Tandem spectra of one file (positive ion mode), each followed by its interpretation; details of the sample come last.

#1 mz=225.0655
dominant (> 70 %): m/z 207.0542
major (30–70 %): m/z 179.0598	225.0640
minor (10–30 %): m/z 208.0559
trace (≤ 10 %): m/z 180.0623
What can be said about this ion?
C13H8N2O2, seen as [M+H]+. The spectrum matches phenazine-1-carboxylic acid, O=C(O)c1cccc2nc3ccccc3nc12 (MSI level 2). Class: Organoheterocyclic compounds / Diazanaphthalenes. Elutes at 3.9 min.
Peak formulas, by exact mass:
  225.0640 C13H9N2O2+ (precursor)
  207.0542 C13H7N2O+ (H2O lost)
  179.0598 C12H7N2+ (CH2O2 lost)

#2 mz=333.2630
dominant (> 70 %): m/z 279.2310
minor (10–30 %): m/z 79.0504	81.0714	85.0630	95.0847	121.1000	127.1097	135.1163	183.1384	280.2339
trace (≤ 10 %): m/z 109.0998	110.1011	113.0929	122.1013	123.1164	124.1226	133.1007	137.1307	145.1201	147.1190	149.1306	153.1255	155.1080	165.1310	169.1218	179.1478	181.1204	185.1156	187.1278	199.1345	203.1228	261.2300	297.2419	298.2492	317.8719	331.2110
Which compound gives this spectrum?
C18H37O5+; most likely C18H36O5 as [M+H]+. No structure assigned. Likely class: Fatty Acyls. Elutes at 4.8 min.
Ranked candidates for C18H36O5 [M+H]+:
  10,11,12-trihydroxyoctadecanoic acid, CCCCCCC(O)C(O)C(O)CCCCCCCCC(=O)O (0.09)
  9,11,12-trihydroxyoctadecanoic acid, CCCCCCC(O)C(O)CC(O)CCCCCCCC(=O)O (0.04)
  9,10,12-trihydroxyoctadecanoic acid, CCCCCCC(O)CC(O)C(O)CCCCCCCC(=O)O (0.04)
  Isophloionolic acid, O=C(O)CCCCCCCC(O)C(O)CCCCCCCCO (0.03)
  other (0.80)
Peak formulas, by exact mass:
  297.2419 C18H33O3+ (2 H2O lost)
  279.2310 C18H31O2+ (3 H2O lost)
  183.1384 C11H19O2+ (C7H18O3 lost)
  169.1218 C10H17O2+ (C8H20O3 lost)
  135.1163 C10H15+ (C8H22O5 lost)
  133.1007 C10H13+
  123.1164 C9H15+
  121.1000 C9H13+
  95.0847 C7H11+

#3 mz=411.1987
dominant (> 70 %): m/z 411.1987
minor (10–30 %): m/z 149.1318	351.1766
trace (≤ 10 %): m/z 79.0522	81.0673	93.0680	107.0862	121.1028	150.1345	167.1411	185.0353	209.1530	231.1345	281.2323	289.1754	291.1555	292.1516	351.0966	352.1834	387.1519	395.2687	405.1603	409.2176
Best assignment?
C19H32NaO8+; most likely C19H32O8 as [M+Na]+. No structure assigned. Likely class: Carboxylic acids and derivatives. Elutes at 5.2 min.
Peak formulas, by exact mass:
  411.1987 C19H32NaO8+ (precursor)
  351.1766 C17H28NaO6+ (C2H4O2 lost)
  291.1555 C15H24NaO4+ (C4H8O4 lost)
  289.1754 C16H26NaO3+ (C3H6O5 lost)
  231.1345 C13H20NaO2+ (C6H12O6 lost)
  209.1530 C13H21O2+
  167.1411 C9H20NaO+
  149.1318 C11H17+
  107.0862 C8H11+

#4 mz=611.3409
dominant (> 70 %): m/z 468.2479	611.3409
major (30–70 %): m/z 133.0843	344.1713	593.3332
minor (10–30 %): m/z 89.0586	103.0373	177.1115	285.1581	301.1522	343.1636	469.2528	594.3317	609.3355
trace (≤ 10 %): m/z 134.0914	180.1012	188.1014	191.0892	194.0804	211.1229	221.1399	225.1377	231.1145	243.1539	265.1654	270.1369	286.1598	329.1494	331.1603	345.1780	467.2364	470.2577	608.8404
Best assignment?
C33H47N4O7+; most likely C33H46N4O7 as [M+H]+. No structure assigned. Likely class: Tetrapyrroles and derivatives. Elutes at 3.6 min.
Peak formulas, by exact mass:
  593.3332 C33H45N4O6+ (H2O lost)
  468.2479 C26H34N3O5+ (C7H13NO2 lost)
  344.1713 C16H26NO7+
  343.1636 C19H23N2O4+
  331.1603 C13H23N4O6+
  329.1494 C18H21N2O4+
  285.1581 C17H21N2O2+
  225.1377 C15H17N2+
  211.1229 C14H15N2+
  194.0804 C10H12NO3+
  188.1014 C7H14N3O3+
  180.1012 C10H14NO2+
  134.0914 C4H12N3O2+

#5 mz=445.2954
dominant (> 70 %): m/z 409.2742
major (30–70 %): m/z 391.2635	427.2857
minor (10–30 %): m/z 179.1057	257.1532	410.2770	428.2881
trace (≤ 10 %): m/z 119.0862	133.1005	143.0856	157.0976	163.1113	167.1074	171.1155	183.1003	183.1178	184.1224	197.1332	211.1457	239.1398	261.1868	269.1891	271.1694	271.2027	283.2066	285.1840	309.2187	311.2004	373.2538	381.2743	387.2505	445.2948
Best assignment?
The ion is C27H41O5+. Elutes at 4.7 min.
Peak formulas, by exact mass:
  445.2948 C27H41O5+ (precursor)
  427.2857 C27H39O4+ (H2O lost)
  409.2742 C27H37O3+ (2 H2O lost)
  391.2635 C27H35O2+ (3 H2O lost)
  387.2505 C24H35O4+ (C3H6O lost)
  373.2538 C27H33O+ (H8O4 lost)
  311.2004 C21H27O2+ (C6H14O3 lost)
  309.2187 C22H29O+ (C5H12O4 lost)
  285.1840 C19H25O2+ (C8H16O3 lost)
  283.2066 C20H27O+ (C7H14O4 lost)
  271.1694 C18H23O2+ (C9H18O3 lost)
  269.1891 C19H25O+ (C8H16O4 lost)
  257.1532 C17H21O2+ (C10H20O3 lost)
  197.1332 C15H17+
  183.1003 C10H15O3+
  179.1057 C11H15O2+
  171.1155 C13H15+
  163.1113 C11H15O+
  143.0856 C11H11+
  133.1005 C10H13+
  119.0862 C9H11+

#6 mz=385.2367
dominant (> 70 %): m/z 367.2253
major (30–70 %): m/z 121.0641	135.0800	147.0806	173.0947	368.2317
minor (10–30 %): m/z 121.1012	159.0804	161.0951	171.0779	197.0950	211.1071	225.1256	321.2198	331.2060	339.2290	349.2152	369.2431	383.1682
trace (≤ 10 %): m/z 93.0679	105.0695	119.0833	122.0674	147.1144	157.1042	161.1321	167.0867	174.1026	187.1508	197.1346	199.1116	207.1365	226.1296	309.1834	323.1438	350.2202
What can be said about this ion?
The ion is C24H33O4+. Elutes at 4.6 min.
Peak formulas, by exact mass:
  368.2317 C24H32O3+•
  367.2253 C24H31O3+ (H2O lost)
  349.2152 C24H29O2+ (2 H2O lost)
  339.2290 C23H31O2+ (CH2O2 lost)
  331.2060 C24H27O+ (3 H2O lost)
  321.2198 C23H29O+ (CH2O2 + H2O lost)
  309.1834 C21H25O2+ (C3H8O2 lost)
  225.1256 C16H17O+ (C8H16O3 lost)
  207.1365 C13H19O2+ (C11H14O2 lost)
  199.1116 C14H15O+ (C10H18O3 lost)
  197.0950 C14H13O+ (C10H20O3 lost)
  173.0947 C12H13O+
  161.1321 C12H17+
  161.0951 C11H13O+
  159.0804 C11H11O+
  147.0806 C10H11O+
  135.0800 C9H11O+
  121.1012 C9H13+
  121.0641 C8H9O+
  105.0695 C8H9+

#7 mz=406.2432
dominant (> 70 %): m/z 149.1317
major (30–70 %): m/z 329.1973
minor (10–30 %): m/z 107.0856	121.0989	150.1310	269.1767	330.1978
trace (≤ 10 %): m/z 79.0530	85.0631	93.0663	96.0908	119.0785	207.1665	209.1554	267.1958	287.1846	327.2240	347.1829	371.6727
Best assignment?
C19H36NO8+; most likely C19H32O8 as [M+NH4]+. No structure assigned. Likely class: Carboxylic acids and derivatives. Elutes at 5.2 min.
Peak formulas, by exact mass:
  329.1973 C17H29O6+ (C2H7NO2 lost)
  287.1846 C15H27O5+ (C4H9NO3 lost)
  269.1767 C18H23NO+•
  267.1958 C16H27O3+ (C3H9NO5 lost)
  149.1317 C11H17+
  107.0856 C8H11+
  79.0530 C6H7+

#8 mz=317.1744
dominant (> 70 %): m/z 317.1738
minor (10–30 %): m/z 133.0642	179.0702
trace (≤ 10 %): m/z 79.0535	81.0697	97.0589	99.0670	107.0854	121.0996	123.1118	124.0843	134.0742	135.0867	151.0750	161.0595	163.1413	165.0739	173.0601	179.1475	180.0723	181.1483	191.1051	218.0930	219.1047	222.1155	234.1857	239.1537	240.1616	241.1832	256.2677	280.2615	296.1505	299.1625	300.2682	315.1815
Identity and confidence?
The ion is C19H25O4+. Elutes at 5.0 min.
Ranked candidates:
  CCCc1cc2c(c(O)c1C(=O)O)C1C=CCCC1C(C)(C)O2 as [M+H]+ (0.09)
  CC(C)(C(=O)O)c1cc(O)c2c(c1)OC(C)(C)C1CCC(O)CC21 as [M+H-H2O]+ (0.08)
  COC(=O)COc1cccc2c1CC1(C)CCC(C=O)C1(C)C2 as [M+H]+ (0.07)
  other (0.76)
Peak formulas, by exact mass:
  317.1738 C19H25O4+ (precursor)
  299.1625 C19H23O3+ (H2O lost)
  218.0930 C13H14O3+•
  191.1051 C12H15O2+ (C7H10O2 lost)
  179.0702 C10H11O3+ (C9H14O lost)
  173.0601 C11H9O2+ (C8H16O2 lost)
  161.0595 C10H9O2+ (C9H16O2 lost)
  151.0750 C9H11O2+ (C10H14O2 lost)
  133.0642 C9H9O+ (C10H16O3 lost)
  107.0854 C8H11+
  81.0697 C6H9+
  79.0535 C6H7+

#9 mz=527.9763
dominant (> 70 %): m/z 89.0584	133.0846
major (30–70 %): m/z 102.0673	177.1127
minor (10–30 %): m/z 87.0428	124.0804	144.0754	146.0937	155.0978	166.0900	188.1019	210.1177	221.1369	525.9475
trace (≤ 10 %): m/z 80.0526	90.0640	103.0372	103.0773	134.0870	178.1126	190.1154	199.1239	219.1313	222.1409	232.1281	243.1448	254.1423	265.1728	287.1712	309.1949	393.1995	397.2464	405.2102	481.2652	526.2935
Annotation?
Unknown. Elutes at 3.8 min.

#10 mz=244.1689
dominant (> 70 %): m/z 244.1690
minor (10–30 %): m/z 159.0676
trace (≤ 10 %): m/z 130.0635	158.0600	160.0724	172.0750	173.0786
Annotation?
Best structure, with high confidence: HHQ, CCCCCCCc1cc(=O)c2ccccc2[nH]1 (C16H21NO, [M+H]+). Likely class: Quinolines and derivatives. Elutes at 4.6 min.
Ranked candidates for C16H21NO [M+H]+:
  HHQ, CCCCCCCc1cc(=O)c2ccccc2[nH]1 (1.00)
  other (0.00)
Peak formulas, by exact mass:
  244.1690 C16H22NO+ (precursor)
  172.0750 C11H10NO+ (C5H12 lost)
  159.0676 C10H9NO+•
  158.0600 C10H8NO+ (C6H14 lost)

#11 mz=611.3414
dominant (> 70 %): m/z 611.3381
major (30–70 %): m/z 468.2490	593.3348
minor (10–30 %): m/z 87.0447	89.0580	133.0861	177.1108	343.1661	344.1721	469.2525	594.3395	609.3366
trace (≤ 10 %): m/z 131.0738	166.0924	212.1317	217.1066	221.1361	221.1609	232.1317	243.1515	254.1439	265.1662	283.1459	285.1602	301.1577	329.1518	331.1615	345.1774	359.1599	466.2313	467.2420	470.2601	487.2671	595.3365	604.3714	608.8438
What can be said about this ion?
C33H47N4O7+; most likely C33H46N4O7 as [M+H]+. No structure assigned. Likely class: Tetrapyrroles and derivatives. Elutes at 3.6 min.
Peak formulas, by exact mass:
  593.3348 C33H45N4O6+ (H2O lost)
  487.2671 C28H39O7+ (C5H8N4 lost)
  468.2490 C26H34N3O5+ (C7H13NO2 lost)
  467.2420 C28H35O6+ (C5H12N4O lost)
  466.2313 C26H32N3O5+ (C7H15NO2 lost)
  359.1599 C19H23N2O5+
  344.1721 C19H24N2O4+•
  343.1661 C19H23N2O4+
  331.1615 C13H23N4O6+
  329.1518 C23H21O2+
  301.1577 C22H21O+
  285.1602 C17H21N2O2+
  283.1459 C22H19+
  265.1662 C13H21N4O2+
  232.1317 C14H18NO2+
  221.1609 C8H21N4O3+
  87.0447 C4H7O2+

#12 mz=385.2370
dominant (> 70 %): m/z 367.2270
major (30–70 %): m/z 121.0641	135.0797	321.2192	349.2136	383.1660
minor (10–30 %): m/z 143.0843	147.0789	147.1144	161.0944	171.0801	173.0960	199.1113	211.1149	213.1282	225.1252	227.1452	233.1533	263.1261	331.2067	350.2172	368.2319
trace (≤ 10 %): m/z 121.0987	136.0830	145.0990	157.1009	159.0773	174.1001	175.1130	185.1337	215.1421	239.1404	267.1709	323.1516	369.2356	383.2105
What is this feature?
C24H33O4+; most likely C24H32O4 as [M+H]+. No structure assigned. Elutes at 4.6 min.
Ranked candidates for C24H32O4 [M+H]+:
  CC(CCC(=O)O)C1CCC2C3CCC4=CC(=O)C=CC4(C)C3CC(=O)C12C (0.29)
  CC12C=CC(=O)C=C1CCC1C2CCC2(C)C1C1CCC1C2(O)CCC(=O)O (0.07)
  other (0.64)
Peak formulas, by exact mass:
  367.2270 C24H31O3+ (H2O lost)
  349.2136 C24H29O2+ (2 H2O lost)
  331.2067 C24H27O+ (3 H2O lost)
  321.2192 C23H29O+ (CH2O2 + H2O lost)
  263.1261 C15H19O4+ (C9H14 lost)
  233.1533 C15H21O2+ (C9H12O2 lost)
  215.1421 C15H19O+ (C9H14O3 lost)
  213.1282 C15H17O+ (C9H16O3 lost)
  199.1113 C14H15O+ (C10H18O3 lost)
  173.0960 C12H13O+
  171.0801 C12H11O+
  157.1009 C12H13+
  143.0843 C11H11+
  135.0797 C9H11O+
  121.0641 C8H9O+

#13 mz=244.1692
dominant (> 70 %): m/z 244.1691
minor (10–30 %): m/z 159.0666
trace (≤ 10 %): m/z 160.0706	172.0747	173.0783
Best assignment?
Best structure, with high confidence: HHQ, CCCCCCCc1cc(=O)c2ccccc2[nH]1 (C16H21NO, [M+H]+). Likely class: Quinolines and derivatives. Elutes at 4.6 min.
Ranked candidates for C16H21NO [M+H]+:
  HHQ, CCCCCCCc1cc(=O)c2ccccc2[nH]1 (1.00)
  other (0.00)
Peak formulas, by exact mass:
  244.1691 C16H22NO+ (precursor)
  172.0747 C11H10NO+ (C5H12 lost)
  159.0666 C10H9NO+•

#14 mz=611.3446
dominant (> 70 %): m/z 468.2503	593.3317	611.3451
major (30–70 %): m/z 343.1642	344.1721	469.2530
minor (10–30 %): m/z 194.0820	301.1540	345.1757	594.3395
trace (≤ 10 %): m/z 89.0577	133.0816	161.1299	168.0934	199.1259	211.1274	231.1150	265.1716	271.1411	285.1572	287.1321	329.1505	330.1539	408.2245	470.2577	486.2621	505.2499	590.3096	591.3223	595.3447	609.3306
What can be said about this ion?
C33H47N4O7+; most likely C33H46N4O7 as [M+H]+. No structure assigned. Likely class: Tetrapyrroles and derivatives. Elutes at 3.6 min.
Ranked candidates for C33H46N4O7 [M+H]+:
  CCC1C(C=C2NC(Cc3[nH]c(CC4NC(=O)C(C(C)O)=C4C)c(C)c3CCC(=O)O)=C(CCC(=O)O)C2C)NC(=O)C1C (0.06)
  CC=C1C(O)NC(Cc2[nH]c(C=c3[nH]c(=C(O)C4NC(=O)C(C)C4CC)c(C)c3CCC(=O)O)c(CCC(=O)O)c2C)C1C (0.06)
  other (0.88)
Peak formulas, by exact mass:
  611.3451 C33H47N4O7+ (precursor)
  594.3395 C33H46N4O6+•
  593.3317 C33H45N4O6+ (H2O lost)
  486.2621 C31H36NO4+ (C2H11N3O3 lost)
  344.1721 C19H24N2O4+•
  343.1642 C19H23N2O4+
  330.1539 C15H24NO7+
  329.1505 C18H21N2O4+
  301.1540 C17H21N2O3+
  231.1150 C18H15+
  211.1274 C7H19N2O5+
  194.0820 C10H12NO3+

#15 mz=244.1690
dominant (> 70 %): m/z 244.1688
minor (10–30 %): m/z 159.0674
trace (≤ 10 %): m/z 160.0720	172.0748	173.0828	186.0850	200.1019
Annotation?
Best structure, with high confidence: HHQ, CCCCCCCc1cc(=O)c2ccccc2[nH]1 (C16H21NO, [M+H]+). Likely class: Quinolines and derivatives. Elutes at 4.6 min.
Ranked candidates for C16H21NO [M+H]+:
  HHQ, CCCCCCCc1cc(=O)c2ccccc2[nH]1 (1.00)
  other (0.00)
Peak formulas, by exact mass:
  244.1688 C16H22NO+ (precursor)
  172.0748 C11H10NO+ (C5H12 lost)
  159.0674 C10H9NO+•

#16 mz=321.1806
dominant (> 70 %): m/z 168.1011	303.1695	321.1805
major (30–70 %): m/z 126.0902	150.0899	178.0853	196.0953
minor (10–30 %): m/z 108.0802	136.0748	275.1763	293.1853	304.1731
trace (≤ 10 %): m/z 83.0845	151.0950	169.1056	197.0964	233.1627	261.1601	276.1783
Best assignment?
C17H25N2O4+; most likely C17H24N2O4 as [M+H]+. No structure assigned. Elutes at 3.5 min.
Peak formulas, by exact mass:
  321.1805 C17H25N2O4+ (precursor)
  303.1695 C17H23N2O3+ (H2O lost)
  293.1853 C16H25N2O3+ (CO lost)
  275.1763 C16H23N2O2+ (CH2O2 lost)
  261.1601 C15H21N2O2+ (C2H4O2 lost)
  196.0953 C10H14NO3+ (C7H11NO lost)
  178.0853 C10H12NO2+ (C7H13NO2 lost)
  168.1011 C9H14NO2+ (C8H11NO2 lost)
  136.0748 C8H10NO+ (C9H15NO3 lost)
  126.0902 C7H12NO+ (C10H13NO3 lost)
  108.0802 C7H10N+
  83.0845 C6H11+

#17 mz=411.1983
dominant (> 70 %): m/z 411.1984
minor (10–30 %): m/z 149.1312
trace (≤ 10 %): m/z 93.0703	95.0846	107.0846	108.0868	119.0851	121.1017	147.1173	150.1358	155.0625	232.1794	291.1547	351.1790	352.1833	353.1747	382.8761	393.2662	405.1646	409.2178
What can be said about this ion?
C19H32NaO8+; most likely C19H32O8 as [M+Na]+. No structure assigned. Likely class: Carboxylic acids and derivatives. Elutes at 5.2 min.
Peak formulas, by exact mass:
  411.1984 C19H32NaO8+ (precursor)
  291.1547 C15H24NaO4+ (C4H8O4 lost)
  149.1312 C11H17+
  147.1173 C11H15+
  121.1017 C9H13+
  119.0851 C9H11+
  107.0846 C8H11+
  95.0846 C7H11+
  93.0703 C7H9+

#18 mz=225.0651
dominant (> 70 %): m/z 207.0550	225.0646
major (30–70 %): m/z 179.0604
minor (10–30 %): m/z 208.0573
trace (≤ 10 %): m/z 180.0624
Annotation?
Putatively phenazine-1-carboxylic acid (C13H8N2O2, [M+H]+): O=C(O)c1cccc2nc3ccccc3nc12. (Organoheterocyclic compounds / Diazanaphthalenes). Elutes at 4.0 min.
Peak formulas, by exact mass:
  225.0646 C13H9N2O2+ (precursor)
  207.0550 C13H7N2O+ (H2O lost)
  179.0604 C12H7N2+ (CH2O2 lost)

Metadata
Sample origin: Homo sapiens
Instrument: maXis
Study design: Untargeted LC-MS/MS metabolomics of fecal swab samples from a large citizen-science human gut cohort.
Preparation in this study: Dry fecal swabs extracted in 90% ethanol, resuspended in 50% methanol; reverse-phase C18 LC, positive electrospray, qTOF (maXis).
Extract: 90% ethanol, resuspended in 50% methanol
Material: feces
Clinical group: unhealthy (not otherwise specified)
Title: AmericanGut3K dataset
